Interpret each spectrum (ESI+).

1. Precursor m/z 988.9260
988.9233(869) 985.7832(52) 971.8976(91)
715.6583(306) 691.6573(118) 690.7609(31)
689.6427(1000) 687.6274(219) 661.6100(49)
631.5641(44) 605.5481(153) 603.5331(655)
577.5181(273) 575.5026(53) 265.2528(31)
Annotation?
triacylglycerol; TG 60:2; C63H118O6; [M+NH4]+. Sum composition; the individual chains are not resolved. RT = 11.5 min.
Peak formulas, by exact mass: 575.5026 C37H67O4+; 577.5181 C37H69O4+; 603.5331 C39H71O4+; 605.5481 C39H73O4+; 631.5641 C41H75O4+; 661.6100 C43H81O4+; 687.6274 C45H83O4+; 689.6427 C45H85O4+; 691.6573 C45H87O4+; 715.6583 C47H87O4+; 971.8976 C63H119O6+ (NH3 lost); 988.9233 C63H122NO6+ (precursor)

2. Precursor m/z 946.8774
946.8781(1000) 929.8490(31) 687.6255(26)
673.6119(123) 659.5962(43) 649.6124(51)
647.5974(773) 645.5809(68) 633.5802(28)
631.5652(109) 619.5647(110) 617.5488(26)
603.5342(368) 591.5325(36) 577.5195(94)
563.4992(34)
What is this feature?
[M+NH4]+ of TG 57:2, C60H112O6 (rule-based lipid annotation). RT = 11.1 min.
Peak formulas, by exact mass: 577.5195 C37H69O4+; 591.5325 C38H71O4+; 603.5342 C39H71O4+; 619.5647 C40H75O4+; 631.5652 C41H75O4+; 645.5809 C42H77O4+; 647.5974 C42H79O4+; 649.6124 C42H81O4+; 659.5962 C43H79O4+; 673.6119 C44H81O4+; 946.8781 C60H116NO6+ (precursor)

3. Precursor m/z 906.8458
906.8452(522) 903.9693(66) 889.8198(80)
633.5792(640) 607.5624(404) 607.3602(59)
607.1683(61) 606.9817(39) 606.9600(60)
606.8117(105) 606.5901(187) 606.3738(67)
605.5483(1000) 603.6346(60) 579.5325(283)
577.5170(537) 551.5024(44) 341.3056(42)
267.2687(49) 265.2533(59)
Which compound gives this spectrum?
Lipid: TG 54:1 (C57H108O6, [M+NH4]+). Only the total of carbons and double bonds is known. RT = 11.0 min.
Peak formulas, by exact mass: 265.2533 C18H33O+; 267.2687 C18H35O+; 341.3056 C21H41O3+; 551.5024 C35H67O4+; 577.5170 C37H69O4+; 579.5325 C37H71O4+; 605.5483 C39H73O4+; 633.5792 C41H77O4+; 889.8198 C57H109O6+ (NH3 lost); 906.8452 C57H112NO6+ (precursor)

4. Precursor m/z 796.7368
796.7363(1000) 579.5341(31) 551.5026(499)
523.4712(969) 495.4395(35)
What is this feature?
triacylglycerol; TG 46:0; C49H94O6; [M+NH4]+. Sum composition; the individual chains are not resolved. RT = 11.4 min.
Peak formulas, by exact mass: 523.4712 C33H63O4+; 551.5026 C35H67O4+; 796.7363 C49H98NO6+ (precursor)

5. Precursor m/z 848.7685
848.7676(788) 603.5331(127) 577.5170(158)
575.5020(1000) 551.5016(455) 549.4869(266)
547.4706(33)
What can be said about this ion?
Lipid: TG 50:2 (C53H98O6, [M+NH4]+). Sum composition; the individual chains are not resolved. RT = 10.9 min.
Peak formulas, by exact mass: 549.4869 C35H65O4+; 551.5016 C35H67O4+; 575.5020 C37H67O4+; 577.5170 C37H69O4+; 603.5331 C39H71O4+; 848.7676 C53H102NO6+ (precursor)

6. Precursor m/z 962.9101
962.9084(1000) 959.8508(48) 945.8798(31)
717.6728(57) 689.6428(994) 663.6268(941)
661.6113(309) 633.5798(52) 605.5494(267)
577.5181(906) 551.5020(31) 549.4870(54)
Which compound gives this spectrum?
Lipid: TG 58:1 (C61H116O6, [M+NH4]+). Only the total of carbons and double bonds is known. RT = 11.5 min.
Peak formulas, by exact mass: 549.4870 C35H65O4+; 577.5181 C37H69O4+; 605.5494 C39H73O4+; 633.5798 C41H77O4+; 661.6113 C43H81O4+; 663.6268 C43H83O4+; 689.6428 C45H85O4+; 717.6728 C47H89O4+; 962.9084 C61H120NO6+ (precursor)

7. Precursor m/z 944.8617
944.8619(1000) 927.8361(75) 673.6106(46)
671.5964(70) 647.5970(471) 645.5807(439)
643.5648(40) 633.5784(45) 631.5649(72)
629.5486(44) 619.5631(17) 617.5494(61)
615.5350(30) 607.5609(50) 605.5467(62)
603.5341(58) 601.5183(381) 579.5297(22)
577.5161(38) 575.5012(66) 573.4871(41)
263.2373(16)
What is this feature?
[M+NH4]+ of TG 57:3, C60H110O6 (rule-based lipid annotation). RT = 11.0 min.
Peak formulas, by exact mass: 573.4871 C37H65O4+; 575.5012 C37H67O4+; 577.5161 C37H69O4+; 601.5183 C39H69O4+; 603.5341 C39H71O4+; 615.5350 C40H71O4+; 617.5494 C40H73O4+; 629.5486 C41H73O4+; 631.5649 C41H75O4+; 633.5784 C41H77O4+; 643.5648 C42H75O4+; 645.5807 C42H77O4+; 647.5970 C42H79O4+; 671.5964 C44H79O4+; 673.6106 C44H81O4+; 927.8361 C60H111O6+ (NH3 lost); 944.8619 C60H114NO6+ (precursor)

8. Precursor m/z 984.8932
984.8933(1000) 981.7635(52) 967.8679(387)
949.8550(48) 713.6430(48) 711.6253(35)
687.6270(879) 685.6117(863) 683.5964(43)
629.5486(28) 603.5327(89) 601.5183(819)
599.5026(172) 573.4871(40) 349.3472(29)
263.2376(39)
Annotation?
Level 3: TG 60:4 | C63H114O6 | [M+NH4]+. Only the total of carbons and double bonds is known. RT = 11.1 min.
Peak formulas, by exact mass: 263.2376 C18H31O+; 573.4871 C37H65O4+; 599.5026 C39H67O4+; 601.5183 C39H69O4+; 603.5327 C39H71O4+; 683.5964 C45H79O4+; 685.6117 C45H81O4+; 687.6270 C45H83O4+; 713.6430 C47H85O4+; 949.8550 C63H113O5+ (H2O + NH3 lost); 967.8679 C63H115O6+ (NH3 lost); 984.8933 C63H118NO6+ (precursor)

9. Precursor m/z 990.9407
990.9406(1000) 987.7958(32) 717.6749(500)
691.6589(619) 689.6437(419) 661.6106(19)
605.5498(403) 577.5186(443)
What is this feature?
[M+NH4]+ of TG 60:1, C63H120O6 (rule-based lipid annotation). Sum composition; the individual chains are not resolved. RT = 11.8 min.
Peak formulas, by exact mass: 577.5186 C37H69O4+; 605.5498 C39H73O4+; 689.6437 C45H85O4+; 691.6589 C45H87O4+; 717.6749 C47H89O4+; 990.9406 C63H124NO6+ (precursor)

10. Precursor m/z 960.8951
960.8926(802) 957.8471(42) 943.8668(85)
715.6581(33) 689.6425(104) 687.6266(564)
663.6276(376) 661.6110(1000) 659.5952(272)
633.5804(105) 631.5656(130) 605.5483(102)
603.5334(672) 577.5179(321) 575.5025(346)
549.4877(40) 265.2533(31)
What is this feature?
[M+NH4]+ of TG 58:2, C61H114O6 (rule-based lipid annotation). Sum composition; the individual chains are not resolved. RT = 11.3 min.
Peak formulas, by exact mass: 575.5025 C37H67O4+; 577.5179 C37H69O4+; 603.5334 C39H71O4+; 605.5483 C39H73O4+; 631.5656 C41H75O4+; 633.5804 C41H77O4+; 659.5952 C43H79O4+; 661.6110 C43H81O4+; 663.6276 C43H83O4+; 687.6266 C45H83O4+; 689.6425 C45H85O4+; 943.8668 C61H115O6+ (NH3 lost); 960.8926 C61H118NO6+ (precursor)

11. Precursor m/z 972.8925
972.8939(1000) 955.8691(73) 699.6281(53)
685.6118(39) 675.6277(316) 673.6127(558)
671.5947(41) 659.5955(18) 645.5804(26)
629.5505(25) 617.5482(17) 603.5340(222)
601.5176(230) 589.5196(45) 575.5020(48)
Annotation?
Lipid: TG 59:3 (C62H114O6, [M+NH4]+). Only the total of carbons and double bonds is known. RT = 11.1 min.
Peak formulas, by exact mass: 575.5020 C37H67O4+; 589.5196 C38H69O4+; 601.5176 C39H69O4+; 603.5340 C39H71O4+; 629.5505 C41H73O4+; 645.5804 C42H77O4+; 671.5947 C44H79O4+; 673.6127 C44H81O4+; 675.6277 C44H83O4+; 685.6118 C45H81O4+; 699.6281 C46H83O4+; 955.8691 C62H115O6+ (NH3 lost); 972.8939 C62H118NO6+ (precursor)

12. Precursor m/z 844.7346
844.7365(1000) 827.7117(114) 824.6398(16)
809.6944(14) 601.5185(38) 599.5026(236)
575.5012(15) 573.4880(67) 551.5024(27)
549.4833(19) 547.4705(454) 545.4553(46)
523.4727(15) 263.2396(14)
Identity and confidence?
Level 3: TG 50:4 | C53H94O6 | [M+NH4]+. Sum composition; the individual chains are not resolved. RT = 11.5 min.
Peak formulas, by exact mass: 545.4553 C35H61O4+; 547.4705 C35H63O4+; 551.5024 C35H67O4+; 573.4880 C37H65O4+; 599.5026 C39H67O4+; 601.5185 C39H69O4+; 827.7117 C53H95O6+ (NH3 lost); 844.7365 C53H98NO6+ (precursor)

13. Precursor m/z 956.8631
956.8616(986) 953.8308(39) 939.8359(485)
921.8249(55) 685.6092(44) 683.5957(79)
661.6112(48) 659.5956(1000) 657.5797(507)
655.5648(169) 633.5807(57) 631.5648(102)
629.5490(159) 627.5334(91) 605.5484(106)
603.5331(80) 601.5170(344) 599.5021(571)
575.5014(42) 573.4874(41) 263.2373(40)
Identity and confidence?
triacylglycerol; TG 58:4; C61H110O6; [M+NH4]+. RT = 10.9 min.
Peak formulas, by exact mass: 263.2373 C18H31O+; 573.4874 C37H65O4+; 575.5014 C37H67O4+; 599.5021 C39H67O4+; 601.5170 C39H69O4+; 603.5331 C39H71O4+; 605.5484 C39H73O4+; 627.5334 C41H71O4+; 629.5490 C41H73O4+; 631.5648 C41H75O4+; 633.5807 C41H77O4+; 655.5648 C43H75O4+; 657.5797 C43H77O4+; 659.5956 C43H79O4+; 661.6112 C43H81O4+; 683.5957 C45H79O4+; 921.8249 C61H109O5+ (H2O + NH3 lost); 939.8359 C61H111O6+ (NH3 lost); 956.8616 C61H114NO6+ (precursor)

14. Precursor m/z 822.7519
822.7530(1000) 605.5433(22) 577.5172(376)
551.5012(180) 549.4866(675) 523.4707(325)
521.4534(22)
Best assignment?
Lipid: TG 48:1 (C51H96O6, [M+NH4]+). Sum composition; the individual chains are not resolved. RT = 11.2 min.
Peak formulas, by exact mass: 523.4707 C33H63O4+; 549.4866 C35H65O4+; 551.5012 C35H67O4+; 577.5172 C37H69O4+; 822.7530 C51H100NO6+ (precursor)

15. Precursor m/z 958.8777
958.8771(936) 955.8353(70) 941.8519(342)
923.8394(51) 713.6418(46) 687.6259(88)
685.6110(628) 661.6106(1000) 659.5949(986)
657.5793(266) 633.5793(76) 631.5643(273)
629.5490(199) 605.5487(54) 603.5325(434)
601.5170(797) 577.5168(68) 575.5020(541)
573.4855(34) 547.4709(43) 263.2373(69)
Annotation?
triacylglycerol; TG 58:3; C61H112O6; [M+NH4]+. Sum composition; the individual chains are not resolved. RT = 11.0 min.
Peak formulas, by exact mass: 263.2373 C18H31O+; 547.4709 C35H63O4+; 575.5020 C37H67O4+; 577.5168 C37H69O4+; 601.5170 C39H69O4+; 603.5325 C39H71O4+; 605.5487 C39H73O4+; 629.5490 C41H73O4+; 631.5643 C41H75O4+; 633.5793 C41H77O4+; 657.5793 C43H77O4+; 659.5949 C43H79O4+; 661.6106 C43H81O4+; 685.6110 C45H81O4+; 687.6259 C45H83O4+; 713.6418 C47H85O4+; 923.8394 C61H111O5+ (H2O + NH3 lost); 941.8519 C61H113O6+ (NH3 lost); 958.8771 C61H116NO6+ (precursor)

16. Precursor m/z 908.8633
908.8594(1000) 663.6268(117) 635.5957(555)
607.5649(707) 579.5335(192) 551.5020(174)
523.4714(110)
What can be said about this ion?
Level 3: TG 54:0 | C57H110O6 | [M+NH4]+. Sum composition; the individual chains are not resolved. RT = 11.2 min.
Peak formulas, by exact mass: 523.4714 C33H63O4+; 551.5020 C35H67O4+; 579.5335 C37H71O4+; 607.5649 C39H75O4+; 635.5957 C41H79O4+; 663.6268 C43H83O4+; 908.8594 C57H114NO6+ (precursor)

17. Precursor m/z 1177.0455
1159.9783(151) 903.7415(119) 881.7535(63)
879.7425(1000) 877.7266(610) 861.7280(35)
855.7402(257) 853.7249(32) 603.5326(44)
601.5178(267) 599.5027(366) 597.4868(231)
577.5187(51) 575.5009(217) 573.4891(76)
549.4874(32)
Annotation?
No confident match or formula. RT = 10.9 min

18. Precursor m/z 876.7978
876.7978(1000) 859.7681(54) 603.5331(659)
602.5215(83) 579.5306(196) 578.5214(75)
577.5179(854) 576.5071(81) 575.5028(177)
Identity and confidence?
Lipid: TG 52:2 (C55H102O6, [M+NH4]+). RT = 12.1 min.
Peak formulas, by exact mass: 575.5028 C37H67O4+; 577.5179 C37H69O4+; 603.5331 C39H71O4+; 876.7978 C55H106NO6+ (precursor)

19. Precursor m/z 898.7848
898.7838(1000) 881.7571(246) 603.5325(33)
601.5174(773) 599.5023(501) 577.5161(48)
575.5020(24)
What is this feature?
Level 3: TG 54:5 | C57H100O6 | [M+NH4]+. RT = 10.9 min.
Peak formulas, by exact mass: 577.5161 C37H69O4+; 599.5023 C39H67O4+; 601.5174 C39H69O4+; 603.5325 C39H71O4+; 881.7571 C57H101O6+ (NH3 lost); 898.7838 C57H104NO6+ (precursor)

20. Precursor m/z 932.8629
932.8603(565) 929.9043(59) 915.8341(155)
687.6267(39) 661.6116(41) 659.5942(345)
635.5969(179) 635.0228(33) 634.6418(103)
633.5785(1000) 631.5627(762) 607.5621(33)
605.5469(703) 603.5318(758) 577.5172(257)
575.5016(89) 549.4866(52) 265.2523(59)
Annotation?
[M+NH4]+ of TG 56:2, C59H110O6 (rule-based lipid annotation). RT = 11.0 min.
Peak formulas, by exact mass: 265.2523 C18H33O+; 549.4866 C35H65O4+; 575.5016 C37H67O4+; 577.5172 C37H69O4+; 603.5318 C39H71O4+; 633.5785 C41H77O4+; 635.5969 C41H79O4+; 659.5942 C43H79O4+; 661.6116 C43H81O4+; 915.8341 C59H111O6+ (NH3 lost); 932.8603 C59H114NO6+ (precursor)

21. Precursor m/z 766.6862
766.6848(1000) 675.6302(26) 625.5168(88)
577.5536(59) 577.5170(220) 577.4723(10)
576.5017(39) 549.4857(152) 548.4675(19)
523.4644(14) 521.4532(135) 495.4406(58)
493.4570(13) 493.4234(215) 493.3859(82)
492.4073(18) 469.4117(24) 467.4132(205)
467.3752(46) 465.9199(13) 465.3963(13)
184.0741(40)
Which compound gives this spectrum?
[M+NH4]+ of TG 44:1, C47H88O6 (rule-based lipid annotation). RT = 11.4 min.
Peak formulas, by exact mass: 465.3963 C29H53O4+; 467.3752 C28H51O5+; 467.4132 C29H55O4+; 493.4234 C31H57O4+; 495.4406 C31H59O4+; 549.4857 C35H65O4+; 577.5170 C37H69O4+; 577.5536 C38H73O3+; 675.6302 C44H83O4+ (C3H9NO2 lost); 766.6848 C47H92NO6+ (precursor)

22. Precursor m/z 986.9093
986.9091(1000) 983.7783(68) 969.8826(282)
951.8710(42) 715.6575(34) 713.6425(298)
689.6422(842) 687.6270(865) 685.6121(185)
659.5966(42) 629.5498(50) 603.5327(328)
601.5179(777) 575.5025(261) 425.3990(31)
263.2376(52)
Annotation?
Lipid: TG 60:3 (C63H116O6, [M+NH4]+). Only the total of carbons and double bonds is known. RT = 11.3 min.
Peak formulas, by exact mass: 263.2376 C18H31O+; 575.5025 C37H67O4+; 601.5179 C39H69O4+; 603.5327 C39H71O4+; 629.5498 C41H73O4+; 659.5966 C43H79O4+; 685.6121 C45H81O4+; 687.6270 C45H83O4+; 689.6422 C45H85O4+; 713.6425 C47H85O4+; 951.8710 C63H115O5+ (H2O + NH3 lost); 969.8826 C63H117O6+ (NH3 lost); 986.9091 C63H120NO6+ (precursor)

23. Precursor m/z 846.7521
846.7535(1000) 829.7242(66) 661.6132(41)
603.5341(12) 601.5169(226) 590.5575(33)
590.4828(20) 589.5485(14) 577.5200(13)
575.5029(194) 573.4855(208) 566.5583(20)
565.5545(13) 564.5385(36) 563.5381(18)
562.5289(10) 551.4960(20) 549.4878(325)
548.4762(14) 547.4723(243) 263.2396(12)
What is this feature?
Level 3: TG 50:3 | C53H96O6 | [M+NH4]+. RT = 11.0 min.
Peak formulas, by exact mass: 547.4723 C35H63O4+; 549.4878 C35H65O4+; 563.5381 C37H71O3+; 564.5385 C36H70NO3+; 565.5545 C37H73O3+; 573.4855 C37H65O4+; 575.5029 C37H67O4+; 601.5169 C39H69O4+; 661.6132 C43H81O4+; 829.7242 C53H97O6+ (NH3 lost); 846.7535 C53H100NO6+ (precursor)

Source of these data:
Source: Rattus norvegicus
Study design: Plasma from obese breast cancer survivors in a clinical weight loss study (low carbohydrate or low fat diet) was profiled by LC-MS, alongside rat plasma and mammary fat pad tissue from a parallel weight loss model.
Run details: method: QTOF positive mode; material: mammary gland fat pad
Study: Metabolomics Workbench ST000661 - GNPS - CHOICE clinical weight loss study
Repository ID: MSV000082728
